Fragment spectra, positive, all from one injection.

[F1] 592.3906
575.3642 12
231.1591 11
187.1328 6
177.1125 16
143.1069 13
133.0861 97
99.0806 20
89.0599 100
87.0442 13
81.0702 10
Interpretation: Likely formula C26H54O13 ([M+NH4]+, ion C26H58NO13+). Likely class: Organooxygen compounds. Retention time: 5.3 min.
Assigned peaks: 81.0702 C6H9+ | 87.0442 C4H7O2+ | 89.0599 C4H9O2+ | 99.0806 C6H11O+ | 133.0861 C6H13O3+ | 143.1069 C8H15O2+ | 177.1125 C8H17O4+ | 187.1328 C10H19O3+ | 231.1591 C12H23O4+ | 575.3642 C26H55O13+

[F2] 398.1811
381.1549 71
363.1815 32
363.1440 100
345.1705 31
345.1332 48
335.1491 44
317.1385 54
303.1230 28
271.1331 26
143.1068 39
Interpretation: Likely formula C19H24O8 ([M+NH4]+, ion C19H28NO8+). Retention time: 5.3 min.
Assigned peaks: 143.1068 C8H15O2+ | 271.1331 C17H19O3+ | 303.1230 C17H19O5+ | 317.1385 C18H21O5+ | 335.1491 C18H23O6+ | 345.1332 C19H21O6+ | 363.1440 C19H23O7+ | 381.1549 C19H25O8+

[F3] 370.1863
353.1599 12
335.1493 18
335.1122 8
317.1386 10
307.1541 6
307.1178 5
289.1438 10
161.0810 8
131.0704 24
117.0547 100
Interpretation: Likely formula C18H24O7 ([M+NH4]+, ion C18H28NO7+). Retention time: 5.3 min.
Assigned peaks: 117.0547 C5H9O3+ | 131.0704 C6H11O3+ | 161.0810 C7H13O4+ | 289.1438 C17H21O4+ | 307.1178 C16H19O6+ | 307.1541 C17H23O5+ | 317.1386 C18H21O5+ | 335.1493 C18H23O6+ | 353.1599 C18H25O7+

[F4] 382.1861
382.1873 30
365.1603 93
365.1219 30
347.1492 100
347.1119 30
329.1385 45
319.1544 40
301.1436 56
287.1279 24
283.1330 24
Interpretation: Ion formula C19H28NO7+; adduct and structure open. Retention time: 5.3 min.
Assigned peaks: 283.1330 C18H19O3+ | 287.1279 C17H19O4+ | 301.1436 C18H21O4+ | 319.1544 C18H23O5+ | 329.1385 C19H21O5+ | 347.1492 C19H23O6+ | 365.1603 C19H25O7+ | 382.1873 C19H28NO7+ precursor

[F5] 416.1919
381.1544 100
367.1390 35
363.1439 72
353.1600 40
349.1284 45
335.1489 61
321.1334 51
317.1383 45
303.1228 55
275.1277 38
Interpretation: Likely formula C19H26O9 ([M+NH4]+, ion C19H30NO9+). Retention time: 5.3 min.
Assigned peaks: 275.1277 C16H19O4+ | 303.1228 C17H19O5+ | 317.1383 C18H21O5+ | 321.1334 C17H21O6+ | 335.1489 C18H23O6+ | 349.1284 C18H21O7+ | 353.1600 C18H25O7+ | 363.1439 C19H23O7+ | 367.1390 C18H23O8+ | 381.1544 C19H25O8+

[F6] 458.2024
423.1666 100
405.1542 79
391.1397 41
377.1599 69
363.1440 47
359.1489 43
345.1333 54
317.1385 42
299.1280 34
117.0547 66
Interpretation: Likely formula C21H28O10 ([M+NH4]+, ion C21H32NO10+). Retention time: 5.3 min.
Assigned peaks: 117.0547 C5H9O3+ | 299.1280 C18H19O4+ | 317.1385 C18H21O5+ | 345.1333 C19H21O6+ | 359.1489 C20H23O6+ | 363.1440 C19H23O7+ | 377.1599 C20H25O7+ | 391.1397 C20H23O8+ | 405.1542 C21H25O8+ | 423.1666 C21H27O9+

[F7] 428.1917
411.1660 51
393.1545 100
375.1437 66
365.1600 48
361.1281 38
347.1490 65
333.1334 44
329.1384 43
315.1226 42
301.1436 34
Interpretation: Likely formula C20H26O9 ([M+NH4]+, ion C20H30NO9+). Retention time: 5.3 min.
Assigned peaks: 301.1436 C18H21O4+ | 315.1226 C18H19O5+ | 329.1384 C19H21O5+ | 333.1334 C18H21O6+ | 347.1490 C19H23O6+ | 361.1281 C19H21O7+ | 365.1600 C19H25O7+ | 375.1437 C20H23O7+ | 393.1545 C20H25O8+ | 411.1660 C20H27O9+

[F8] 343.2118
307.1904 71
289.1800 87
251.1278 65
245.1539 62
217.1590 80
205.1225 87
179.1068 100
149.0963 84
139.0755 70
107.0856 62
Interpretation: Ion formula C18H31O6+; adduct and structure open. Retention time: 5.3 min.
Assigned peaks: 107.0856 C8H11+ | 139.0755 C8H11O2+ | 149.0963 C10H13O+ | 179.1068 C11H15O2+ | 217.1590 C15H21O+ | 245.1539 C16H21O2+ | 289.1800 C18H25O3+ | 307.1904 C18H27O4+

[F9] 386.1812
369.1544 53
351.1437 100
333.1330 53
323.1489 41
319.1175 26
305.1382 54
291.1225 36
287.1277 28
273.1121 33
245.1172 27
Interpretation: Likely formula C18H24O8 ([M+NH4]+, ion C18H28NO8+). Retention time: 5.3 min.
Assigned peaks: 245.1172 C15H17O3+ | 273.1121 C16H17O4+ | 287.1277 C17H19O4+ | 291.1225 C16H19O5+ | 305.1382 C17H21O5+ | 319.1175 C17H19O6+ | 323.1489 C17H23O6+ | 333.1330 C18H21O6+ | 351.1437 C18H23O7+ | 369.1544 C18H25O8+

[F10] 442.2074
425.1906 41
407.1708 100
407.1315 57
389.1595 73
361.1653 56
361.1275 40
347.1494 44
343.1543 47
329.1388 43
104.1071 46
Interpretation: Ion formula C21H32NO9+; adduct and structure open. Retention time: 5.3 min.
Assigned peaks: 329.1388 C19H21O5+ | 343.1543 C20H23O5+ | 347.1494 C19H23O6+ | 361.1275 C19H21O7+ | 361.1653 C20H25O6+ | 389.1595 C21H25O7+ | 407.1708 C21H27O8+

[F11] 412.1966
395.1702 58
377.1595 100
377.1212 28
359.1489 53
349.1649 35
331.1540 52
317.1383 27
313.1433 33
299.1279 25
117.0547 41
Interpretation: Likely formula C20H26O8 ([M+NH4]+, ion C20H30NO8+). Retention time: 5.3 min.
Assigned peaks: 117.0547 C5H9O3+ | 299.1279 C18H19O4+ | 313.1433 C19H21O4+ | 317.1383 C18H21O5+ | 331.1540 C19H23O5+ | 349.1649 C19H25O6+ | 359.1489 C20H23O6+ | 377.1595 C20H25O7+ | 395.1702 C20H27O8+

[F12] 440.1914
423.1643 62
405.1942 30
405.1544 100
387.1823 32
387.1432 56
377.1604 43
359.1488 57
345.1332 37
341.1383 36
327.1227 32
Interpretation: Likely formula C21H26O9 ([M+NH4]+, ion C21H30NO9+). Retention time: 5.4 min.
Assigned peaks: 327.1227 C19H19O5+ | 341.1383 C20H21O5+ | 345.1332 C19H21O6+ | 359.1488 C20H23O6+ | 377.1604 C20H25O7+ | 387.1432 C21H23O7+ | 405.1544 C21H25O8+ | 423.1643 C21H27O9+

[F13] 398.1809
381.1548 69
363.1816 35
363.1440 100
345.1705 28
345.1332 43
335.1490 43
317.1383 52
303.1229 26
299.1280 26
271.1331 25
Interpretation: Likely formula C19H24O8 ([M+NH4]+, ion C19H28NO8+). Retention time: 5.4 min.
Assigned peaks: 271.1331 C17H19O3+ | 299.1280 C18H19O4+ | 303.1229 C17H19O5+ | 317.1383 C18H21O5+ | 335.1490 C18H23O6+ | 345.1332 C19H21O6+ | 363.1440 C19H23O7+ | 381.1548 C19H25O8+

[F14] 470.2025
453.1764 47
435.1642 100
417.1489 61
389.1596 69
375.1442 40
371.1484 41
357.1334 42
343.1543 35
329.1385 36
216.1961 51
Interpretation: Ion formula C22H32NO10+; adduct and structure open. Retention time: 5.4 min.
Assigned peaks: 216.1961 C12H26NO2+ | 329.1385 C19H21O5+ | 343.1543 C20H23O5+ | 357.1334 C20H21O6+ | 371.1484 C21H23O6+ | 375.1442 C20H23O7+ | 389.1596 C21H25O7+ | 435.1642 C22H27O9+ | 453.1764 C22H29O10+

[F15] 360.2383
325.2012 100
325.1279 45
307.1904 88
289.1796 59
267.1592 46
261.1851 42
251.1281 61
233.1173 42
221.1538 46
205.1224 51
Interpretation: Likely formula C18H30O6 ([M+NH4]+, ion C18H34NO6+). Retention time: 5.4 min.
Assigned peaks: 261.1851 C17H25O2+ | 267.1592 C15H23O4+ | 289.1796 C18H25O3+ | 307.1904 C18H27O4+ | 325.2012 C18H29O5+

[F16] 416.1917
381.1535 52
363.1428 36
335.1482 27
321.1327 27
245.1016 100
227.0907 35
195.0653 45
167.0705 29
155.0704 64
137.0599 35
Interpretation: Likely formula C19H26O9 ([M+NH4]+, ion C19H30NO9+). Retention time: 5.4 min.
Assigned peaks: 137.0599 C8H9O2+ | 155.0704 C8H11O3+ | 167.0705 C9H11O3+ | 195.0653 C10H11O4+ | 227.0907 C11H15O5+ | 245.1016 C11H17O6+ | 321.1327 C17H21O6+

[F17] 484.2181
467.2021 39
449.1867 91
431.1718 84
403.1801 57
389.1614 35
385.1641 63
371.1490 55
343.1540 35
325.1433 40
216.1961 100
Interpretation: Ion formula C23H34NO10+; adduct and structure open. Retention time: 5.4 min.
Assigned peaks: 216.1961 C12H26NO2+ | 325.1433 C20H21O4+ | 343.1540 C20H23O5+ | 371.1490 C21H23O6+ | 385.1641 C22H25O6+ | 431.1718 C23H27O8+

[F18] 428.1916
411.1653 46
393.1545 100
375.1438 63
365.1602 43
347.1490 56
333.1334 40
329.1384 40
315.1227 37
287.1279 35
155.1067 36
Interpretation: Likely formula C20H26O9 ([M+NH4]+, ion C20H30NO9+). Retention time: 5.4 min.
Assigned peaks: 155.1067 C9H15O2+ | 287.1279 C17H19O4+ | 315.1227 C18H19O5+ | 329.1384 C19H21O5+ | 333.1334 C18H21O6+ | 347.1490 C19H23O6+ | 365.1602 C19H25O7+ | 375.1438 C20H23O7+ | 393.1545 C20H25O8+ | 411.1653 C20H27O9+

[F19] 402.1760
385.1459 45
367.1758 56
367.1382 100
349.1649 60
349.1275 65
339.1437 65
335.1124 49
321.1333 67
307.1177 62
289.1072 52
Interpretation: Likely formula C18H24O9 ([M+NH4]+, ion C18H28NO9+). Retention time: 5.4 min.
Assigned peaks: 289.1072 C16H17O5+ | 307.1177 C16H19O6+ | 321.1333 C17H21O6+ | 335.1124 C17H19O7+ | 339.1437 C17H23O7+ | 349.1275 C18H21O7+ | 367.1382 C18H23O8+

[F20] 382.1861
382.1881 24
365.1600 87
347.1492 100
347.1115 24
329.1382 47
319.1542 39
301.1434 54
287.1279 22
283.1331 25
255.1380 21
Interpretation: Likely formula C19H24O7 ([M+NH4]+, ion C19H28NO7+). Retention time: 5.4 min.
Assigned peaks: 255.1380 C17H19O2+ | 283.1331 C18H19O3+ | 287.1279 C17H19O4+ | 301.1434 C18H21O4+ | 319.1542 C18H23O5+ | 329.1382 C19H21O5+ | 347.1492 C19H23O6+ | 365.1600 C19H25O7+ | 382.1881 C19H28NO7+ precursor

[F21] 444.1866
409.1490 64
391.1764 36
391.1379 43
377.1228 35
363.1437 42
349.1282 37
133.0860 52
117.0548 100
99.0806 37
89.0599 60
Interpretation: Likely formula C20H26O10 ([M+NH4]+, ion C20H30NO10+). Retention time: 5.5 min.
Assigned peaks: 89.0599 C4H9O2+ | 99.0806 C6H11O+ | 117.0548 C5H9O3+ | 133.0860 C6H13O3+ | 349.1282 C18H21O7+ | 363.1437 C19H23O7+ | 377.1228 C19H21O8+ | 409.1490 C20H25O9+

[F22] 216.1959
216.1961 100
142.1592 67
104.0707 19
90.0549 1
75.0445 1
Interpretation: Likely formula C12H25NO2 ([M+H]+, ion C12H26NO2+). Likely class: Carboxylic acids and derivatives. Retention time: 5.5 min.
Assigned peaks: 104.0707 C4H10NO2+ | 142.1592 C9H20N+ | 216.1961 C12H26NO2+ precursor

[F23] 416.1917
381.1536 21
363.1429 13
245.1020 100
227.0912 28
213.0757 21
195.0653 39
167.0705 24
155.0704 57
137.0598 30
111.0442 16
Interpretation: Likely formula C19H26O9 ([M+NH4]+, ion C19H30NO9+). Retention time: 5.5 min.
Assigned peaks: 111.0442 C6H7O2+ | 137.0598 C8H9O2+ | 155.0704 C8H11O3+ | 167.0705 C9H11O3+ | 195.0653 C10H11O4+ | 213.0757 C10H13O5+ | 227.0912 C11H15O5+ | 245.1020 C11H17O6+

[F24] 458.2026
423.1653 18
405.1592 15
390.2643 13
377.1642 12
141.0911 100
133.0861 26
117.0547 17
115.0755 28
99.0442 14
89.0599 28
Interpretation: Likely formula C21H28O10 ([M+NH4]+, ion C21H32NO10+). Retention time: 5.5 min.
Assigned peaks: 89.0599 C4H9O2+ | 99.0442 C5H7O2+ | 115.0755 C6H11O2+ | 117.0547 C5H9O3+ | 133.0861 C6H13O3+ | 141.0911 C8H13O2+ | 423.1653 C21H27O9+

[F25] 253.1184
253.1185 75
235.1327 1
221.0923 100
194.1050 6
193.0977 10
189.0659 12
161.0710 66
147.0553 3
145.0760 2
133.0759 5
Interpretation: Likely formula C12H16N2O4 ([M+H]+, ion C12H17N2O4+). Retention time: 5.5 min.
Ranked candidates for C12H16N2O4 [M+H]+: methyl 3-[5-(3-methoxy-3-oxopropyl)pyrazin-2-yl]propanoate, COC(=O)CCc1cnc(CCC(=O)OC)cn1 (0.11) | something else (0.89)
Assigned peaks: 133.0759 C8H9N2+ | 161.0710 C9H9N2O+ | 189.0659 C10H9N2O2+ | 193.0977 C10H13N2O2+ | 221.0923 C11H13N2O3+ | 253.1185 C12H17N2O4+ precursor

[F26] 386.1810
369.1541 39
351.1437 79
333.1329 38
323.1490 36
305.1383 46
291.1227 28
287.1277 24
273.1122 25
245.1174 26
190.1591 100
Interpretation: Ion formula C18H28NO8+; adduct and structure open. Retention time: 5.5 min.
Assigned peaks: 190.1591 C13H20N+ | 245.1174 C15H17O3+ | 273.1122 C16H17O4+ | 287.1277 C17H19O4+ | 291.1227 C16H19O5+ | 305.1383 C17H21O5+ | 323.1490 C17H23O6+ | 333.1329 C18H21O6+ | 351.1437 C18H23O7+ | 369.1541 C18H25O8+

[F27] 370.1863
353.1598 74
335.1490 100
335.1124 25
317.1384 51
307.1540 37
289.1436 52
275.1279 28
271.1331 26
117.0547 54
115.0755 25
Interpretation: Likely formula C18H24O7 ([M+NH4]+, ion C18H28NO7+). Retention time: 5.5 min.
Assigned peaks: 115.0755 C6H11O2+ | 117.0547 C5H9O3+ | 271.1331 C17H19O3+ | 275.1279 C16H19O4+ | 289.1436 C17H21O4+ | 307.1540 C17H23O5+ | 317.1384 C18H21O5+ | 335.1490 C18H23O6+ | 353.1598 C18H25O7+

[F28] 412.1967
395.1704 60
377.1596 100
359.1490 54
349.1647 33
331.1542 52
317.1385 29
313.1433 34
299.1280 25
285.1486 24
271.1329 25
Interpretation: Likely formula C20H26O8 ([M+NH4]+, ion C20H30NO8+). Retention time: 5.6 min.
Assigned peaks: 271.1329 C17H19O3+ | 285.1486 C18H21O3+ | 299.1280 C18H19O4+ | 313.1433 C19H21O4+ | 317.1385 C18H21O5+ | 331.1542 C19H23O5+ | 349.1647 C19H25O6+ | 359.1490 C20H23O6+ | 377.1596 C20H25O7+ | 395.1704 C20H27O8+

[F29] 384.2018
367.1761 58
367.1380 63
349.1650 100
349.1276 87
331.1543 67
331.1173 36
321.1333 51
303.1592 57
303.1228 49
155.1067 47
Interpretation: Likely formula C19H26O7 ([M+NH4]+, ion C19H30NO7+). Retention time: 5.6 min.
Assigned peaks: 155.1067 C9H15O2+ | 303.1228 C17H19O5+ | 303.1592 C18H23O4+ | 321.1333 C17H21O6+ | 331.1543 C19H23O5+ | 349.1650 C19H25O6+ | 367.1761 C19H27O7+

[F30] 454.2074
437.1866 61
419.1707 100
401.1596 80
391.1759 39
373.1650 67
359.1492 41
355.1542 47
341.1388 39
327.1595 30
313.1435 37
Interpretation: Likely formula C22H28O9 ([M+NH4]+, ion C22H32NO9+). Likely class: Prenol lipids. Retention time: 5.6 min.
Assigned peaks: 313.1435 C19H21O4+ | 327.1595 C20H23O4+ | 341.1388 C20H21O5+ | 355.1542 C21H23O5+ | 359.1492 C20H23O6+ | 373.1650 C21H25O6+ | 391.1759 C21H27O7+ | 401.1596 C22H25O7+ | 419.1707 C22H27O8+

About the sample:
Source given for the study: Ocean Environmental Samples
MS platform: Q Exactive
Method: Q Exactive
Dataset: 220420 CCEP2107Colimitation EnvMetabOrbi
